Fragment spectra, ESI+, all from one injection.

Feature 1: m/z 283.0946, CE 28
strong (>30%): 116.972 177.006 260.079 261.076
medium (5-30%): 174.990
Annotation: Not annotated.

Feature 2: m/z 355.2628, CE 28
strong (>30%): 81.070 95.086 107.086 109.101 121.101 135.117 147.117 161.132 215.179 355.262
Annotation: Composition C24H35O2+; not identified further.
Peak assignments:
- 355.262 = C24H35O2+ (precursor)
- 215.179 = C16H23+
- 161.132 = C12H17+
- 147.117 = C11H15+
- 135.117 = C10H15+
- 121.101 = C9H13+
- 109.101 = C8H13+
- 107.086 = C8H11+
- 95.086 = C7H11+
- 81.070 = C6H9+

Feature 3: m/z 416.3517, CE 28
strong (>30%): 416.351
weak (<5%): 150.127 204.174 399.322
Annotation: Composition C27H46NO2+; not identified further.
Peak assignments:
- 416.351 = C27H46NO2+ (precursor)
- 204.174 = C14H22N+
- 150.127 = C10H16N+

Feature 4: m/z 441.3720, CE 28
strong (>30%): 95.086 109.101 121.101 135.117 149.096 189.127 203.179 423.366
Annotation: Not annotated.

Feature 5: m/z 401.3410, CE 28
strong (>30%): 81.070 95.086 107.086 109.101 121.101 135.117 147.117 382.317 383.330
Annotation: Composition C27H45O2+; not identified further.
Peak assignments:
- 383.330 = C27H43O+ (H2O lost)
- 147.117 = C11H15+
- 135.117 = C10H15+
- 121.101 = C9H13+
- 109.101 = C8H13+
- 107.086 = C8H11+
- 95.086 = C7H11+
- 81.070 = C6H9+

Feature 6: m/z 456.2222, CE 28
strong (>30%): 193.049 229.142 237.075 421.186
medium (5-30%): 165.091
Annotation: No annotation.

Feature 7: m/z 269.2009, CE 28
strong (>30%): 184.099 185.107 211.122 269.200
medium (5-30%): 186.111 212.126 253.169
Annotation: C18H24N2, seen as [M+H]+; assigned to 6PPD, CC(C)CC(C)Nc1ccc(Nc2ccccc2)cc1.
Ranked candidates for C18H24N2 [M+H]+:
- 93% 6PPD, CC(C)CC(C)Nc1ccc(Nc2ccccc2)cc1
- 7% something else
Peak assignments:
- 269.200 = C18H25N2+ (precursor)
- 253.169 = C17H21N2+ (CH4 lost)
- 211.122 = C14H15N2+ from *C(C)Nc1ccc(Nc2ccccc2)cc1
- 185.107 = C12H13N2+ (C6H12 lost)
- 184.099 = C12H12N2+•

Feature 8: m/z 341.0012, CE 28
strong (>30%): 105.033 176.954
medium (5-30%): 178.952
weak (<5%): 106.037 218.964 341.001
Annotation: No annotation.

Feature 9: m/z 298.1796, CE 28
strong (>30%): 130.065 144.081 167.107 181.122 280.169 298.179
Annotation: C19H24NO2+; most likely C19H23NO2 as [M+H]+. No structure assigned.
Peak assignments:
- 298.179 = C19H24NO2+ (precursor)
- 280.169 = C19H22NO+ (H2O lost)
- 181.122 = C11H17O2+
- 167.107 = C10H15O2+
- 144.081 = C10H10N+
- 130.065 = C9H8N+

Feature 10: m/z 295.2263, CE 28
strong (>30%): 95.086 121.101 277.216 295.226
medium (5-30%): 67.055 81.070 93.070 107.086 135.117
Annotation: C18H31O3+; most likely C18H30O3 as [M+H]+. No structure assigned.
Peak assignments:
- 295.226 = C18H31O3+ (precursor)
- 277.216 = C18H29O2+ (H2O lost)
- 135.117 = C10H15+
- 121.101 = C9H13+
- 107.086 = C8H11+
- 95.086 = C7H11+
- 93.070 = C7H9+
- 81.070 = C6H9+
- 67.055 = C5H7+

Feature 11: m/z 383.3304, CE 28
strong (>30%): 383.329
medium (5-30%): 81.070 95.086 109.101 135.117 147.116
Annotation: Composition C27H43O+; not identified further.
Peak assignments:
- 383.329 = C27H43O+ (precursor)
- 147.116 = C11H15+
- 135.117 = C10H15+
- 109.101 = C8H13+
- 95.086 = C7H11+
- 81.070 = C6H9+

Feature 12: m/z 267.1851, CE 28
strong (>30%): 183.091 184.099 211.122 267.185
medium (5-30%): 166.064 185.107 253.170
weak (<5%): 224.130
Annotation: Composition C18H23N2+; not identified further.
Peak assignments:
- 267.185 = C18H23N2+ (precursor)
- 253.170 = C17H21N2+ (CH2 lost)
- 211.122 = C14H15N2+ (C4H8 lost)
- 185.107 = C12H13N2+ (C6H10 lost)
- 184.099 = C12H12N2+•
- 183.091 = C12H11N2+ (C6H12 lost)
- 166.064 = C12H8N+

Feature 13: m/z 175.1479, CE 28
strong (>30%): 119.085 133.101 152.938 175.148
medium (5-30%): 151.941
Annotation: Composition C13H19+; not identified further.
Peak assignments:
- 175.148 = C13H19+ (precursor)
- 133.101 = C10H13+ (C3H6 lost)
- 119.085 = C9H11+ (C4H8 lost)

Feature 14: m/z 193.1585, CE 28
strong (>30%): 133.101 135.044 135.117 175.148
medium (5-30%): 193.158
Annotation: C13H21O+; most likely C13H20O as [M+H]+. No structure assigned.
Ranked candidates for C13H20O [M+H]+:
- 20% CC(=O)CCC1=C(C)C=CCC1(C)C
- 4% 4-(6,6-dimethyl-2-bicyclo[3.1.1]hept-2-enyl)butan-2-one, CC(=O)CCC1=CCC2CC1C2(C)C
- 3% 2-[(1R,2S,3S,6R,7S)-3-tricyclo[5.2.1.02,6]decanyl]propanal, CC(C=O)C1CCC2C3CCC(C3)C12
- 73% something else
Peak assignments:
- 193.158 = C13H21O+ (precursor)
- 175.148 = C13H19+ (H2O lost)
- 135.117 = C10H15+ (C3H6O lost)
- 133.101 = C10H13+ (C3H8O lost)

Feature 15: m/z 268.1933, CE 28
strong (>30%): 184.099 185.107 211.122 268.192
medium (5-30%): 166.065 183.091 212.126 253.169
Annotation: Not annotated.

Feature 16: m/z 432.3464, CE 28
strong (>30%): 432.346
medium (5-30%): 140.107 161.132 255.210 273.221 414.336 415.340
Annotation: C27H46NO3+; most likely C27H45NO3 as [M+H]+. No structure assigned.
Ranked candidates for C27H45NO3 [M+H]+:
- 9% CC1CNC2(OC3CC4C5CCC6CC(O)CCC6(C)C5CCC4(C)C3C2C)C(O)C1
- 4% CC1CNC2C(C)C3C(CC4C5CCC6CC(O)CCC6(C)C5CCC43C)OC2(O)C1
- 4% CC1CNC2(CC1O)OC1CC3C4CCC5CC(O)CCC5(C)C4CCC3(C)C1C2C
- 83% something else
Peak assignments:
- 432.346 = C27H46NO3+ (precursor)
- 414.336 = C27H44NO2+ (H2O lost)
- 273.221 = C19H29O+
- 255.210 = C19H27+
- 161.132 = C12H17+
- 140.107 = C8H14NO+

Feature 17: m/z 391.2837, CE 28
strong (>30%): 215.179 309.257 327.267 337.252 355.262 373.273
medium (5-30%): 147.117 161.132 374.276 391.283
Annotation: C24H38O4, [M+H]+: 12-Ketolithocholic acid or an isomer (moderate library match). CC(CCC(=O)O)C1CCC2C3CCC4CC(O)CCC4(C)C3CC(=O)C12C.
Peak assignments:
- 391.283 = C24H39O4+ (precursor)
- 373.273 = C24H37O3+ (H2O lost)
- 355.262 = C24H35O2+ (2 H2O lost)
- 337.252 = C24H33O+ (3 H2O lost)
- 327.267 = C23H35O+ (CH2O2 + H2O lost)
- 309.257 = C23H33+ (CH6O4 lost)
- 215.179 = C16H23+
- 161.132 = C12H17+
- 147.117 = C11H15+

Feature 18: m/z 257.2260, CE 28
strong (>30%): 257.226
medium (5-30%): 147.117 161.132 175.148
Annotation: Composition C19H29+; not identified further.
Peak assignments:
- 257.226 = C19H29+ (precursor)
- 175.148 = C13H19+ (C6H10 lost)
- 161.132 = C12H17+ (C7H12 lost)
- 147.117 = C11H15+

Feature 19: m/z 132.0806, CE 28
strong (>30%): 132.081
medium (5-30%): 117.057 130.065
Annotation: Composition C9H10N+; not identified further.
Peak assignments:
- 132.081 = C9H10N+ (precursor)
- 117.057 = C8H7N+•

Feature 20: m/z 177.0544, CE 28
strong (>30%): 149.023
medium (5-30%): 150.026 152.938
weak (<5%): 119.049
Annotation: [M+H-H2O]+ of C10H10O4: Monoethyl phthalate, CCOC(=O)c1ccccc1C(=O)O, or an isomer much like it.
Ranked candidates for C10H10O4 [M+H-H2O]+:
- 38% Monoethyl phthalate, CCOC(=O)c1ccccc1C(=O)O
- 62% something else
Peak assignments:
- 149.023 = C8H5O3+ (C2H4 lost)
- 119.049 = C8H7O+ (C2H2O2 lost)

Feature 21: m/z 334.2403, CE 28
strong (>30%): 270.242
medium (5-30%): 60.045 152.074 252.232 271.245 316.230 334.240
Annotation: C17H36NO3S+; most likely C17H35NO3S as [M+H]+. No structure assigned.
Ranked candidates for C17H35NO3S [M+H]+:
- 19% CCCCCCCCCCCC(=O)NC(CO)CCS(C)=O (in silico)
- 81% something else
Peak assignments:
- 334.240 = C17H36NO3S+ (precursor)
- 316.230 = C17H34NO2S+ (H2O lost)
- 270.242 = C16H32NO2+ (CH4OS lost)
- 252.232 = C16H30NO+ (CH6O2S lost)
- 152.074 = C5H14NO2S+
- 60.045 = C2H6NO+

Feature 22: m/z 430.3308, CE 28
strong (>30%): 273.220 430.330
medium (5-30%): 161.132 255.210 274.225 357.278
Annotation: Composition C27H44NO3+; not identified further.
Peak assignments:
- 430.330 = C27H44NO3+ (precursor)
- 357.278 = C24H37O2+ (C3H7NO lost)
- 273.220 = C19H29O+
- 255.210 = C19H27+
- 161.132 = C12H17+

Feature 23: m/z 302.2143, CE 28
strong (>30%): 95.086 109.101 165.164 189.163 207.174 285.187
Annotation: Composition C16H32NO2S+; not identified further.
Peak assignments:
- 285.187 = C16H29O2S+ (NH3 lost)
- 207.174 = C14H23O+ (C2H9NOS lost)
- 189.163 = C14H21+
- 165.164 = C12H21+
- 109.101 = C8H13+
- 95.086 = C7H11+

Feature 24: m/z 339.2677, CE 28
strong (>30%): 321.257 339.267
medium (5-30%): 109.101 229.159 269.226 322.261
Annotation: Composition C24H35O+; not identified further.
Peak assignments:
- 339.267 = C24H35O+ (precursor)
- 321.257 = C24H33+ (H2O lost)
- 269.226 = C20H29+ (C4H6O lost)
- 229.159 = C16H21O+
- 109.101 = C8H13+

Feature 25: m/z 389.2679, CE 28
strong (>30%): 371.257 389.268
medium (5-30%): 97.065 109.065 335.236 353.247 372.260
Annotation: Composition C24H37O4+; not identified further.
Peak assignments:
- 389.268 = C24H37O4+ (precursor)
- 371.257 = C24H35O3+ (H2O lost)
- 353.247 = C24H33O2+ (2 H2O lost)
- 335.236 = C24H31O+ (3 H2O lost)
- 109.065 = C7H9O+
- 97.065 = C6H9O+

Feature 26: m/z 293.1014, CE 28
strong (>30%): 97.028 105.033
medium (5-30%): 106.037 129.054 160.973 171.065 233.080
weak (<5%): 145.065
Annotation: Composition C15H17O6+; not identified further.
Peak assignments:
- 233.080 = C13H13O4+ (C2H4O2 lost)
- 171.065 = C8H11O4+
- 129.054 = C6H9O3+
- 105.033 = C7H5O+
- 97.028 = C5H5O2+

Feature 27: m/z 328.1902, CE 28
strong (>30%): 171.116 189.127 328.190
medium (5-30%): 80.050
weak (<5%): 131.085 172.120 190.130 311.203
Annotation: Composition C20H26NO3+; not identified further.
Peak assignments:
- 328.190 = C20H26NO3+ (precursor)
- 189.127 = C13H17O+
- 171.116 = C13H15+
- 131.085 = C10H11+
- 80.050 = C5H6N+

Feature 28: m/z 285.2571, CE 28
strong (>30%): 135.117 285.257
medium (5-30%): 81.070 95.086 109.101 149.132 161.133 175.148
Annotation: Composition C21H33+; not identified further.
Peak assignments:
- 285.257 = C21H33+ (precursor)
- 175.148 = C13H19+
- 161.133 = C12H17+
- 149.132 = C11H17+
- 135.117 = C10H15+
- 109.101 = C8H13+
- 95.086 = C7H11+
- 81.070 = C6H9+

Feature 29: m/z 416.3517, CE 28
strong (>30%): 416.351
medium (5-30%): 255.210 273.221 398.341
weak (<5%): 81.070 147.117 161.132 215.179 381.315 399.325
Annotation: C27H46NO2+; most likely C27H45NO2 as [M+H]+. No structure assigned.
Ranked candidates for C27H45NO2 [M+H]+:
- 41% CC1=C(CCC(C)CN)OC2CC3C4CCC5CC(O)CCC5(C)C4CCC3(C)C12
- 9% Tomatidine, CC1CCC2(NC1)OC1CC3C4CCC5CC(O)CCC5(C)C4CCC3(C)C1C2C
- 5% Jurubidine, CC1CCC2(OC1)OC1CC3C4CCC5CC(N)CCC5(C)C4CCC3(C)C1C2C
- 45% something else
Peak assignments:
- 416.351 = C27H46NO2+ (precursor)
- 399.325 = C27H43O2+ (NH3 lost)
- 398.341 = C27H44NO+ (H2O lost)
- 381.315 = C27H41O+ (H2O + NH3 lost)
- 273.221 = C19H29O+
- 255.210 = C19H27+
- 215.179 = C16H23+
- 161.132 = C12H17+
- 147.117 = C11H15+
- 81.070 = C6H9+

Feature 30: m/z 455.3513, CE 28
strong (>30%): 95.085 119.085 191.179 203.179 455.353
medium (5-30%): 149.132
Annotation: Composition C30H47O3+; not identified further.
Peak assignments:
- 455.353 = C30H47O3+ (precursor)
- 203.179 = C15H23+
- 191.179 = C14H23+
- 149.132 = C11H17+
- 119.085 = C9H11+
- 95.085 = C7H11+
